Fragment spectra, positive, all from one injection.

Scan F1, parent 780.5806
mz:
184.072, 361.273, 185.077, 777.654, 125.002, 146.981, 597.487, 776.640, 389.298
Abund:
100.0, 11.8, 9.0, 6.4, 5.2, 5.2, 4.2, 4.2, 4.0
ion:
-, C23H37O3+, -, -, -, -, -, -, -
Result: The ion is C45H83NO7P+. Class: Glycerophospholipids. Observed at 620 s.

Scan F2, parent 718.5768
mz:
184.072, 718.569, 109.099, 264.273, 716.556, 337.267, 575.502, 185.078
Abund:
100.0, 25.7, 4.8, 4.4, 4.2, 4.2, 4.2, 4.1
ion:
-, C40H81NO7P+ (precursor), -, -, -, -, C37H67O4+, -
Result: Level 3: PC O-32:1 | C40H80NO7P | [M+H]+. Observed at 620 s.

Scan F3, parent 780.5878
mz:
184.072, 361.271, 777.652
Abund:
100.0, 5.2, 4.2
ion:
-, C23H37O3+, -
Result: The ion is C45H83NO7P+. Class: Glycerophospholipids. Observed at 619 s.

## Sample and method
Sample origin: Homo sapiens
Mass spectrometer: maXis
Sample: blank injection
Material: sputum
Extract: ethyl acetate and methanol
Clinical group: cystic fibrosis
Method: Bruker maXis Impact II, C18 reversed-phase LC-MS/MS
Dataset: Longitudinal CF Sputum Samples
Tags: Cystic Fibrosis
MassIVE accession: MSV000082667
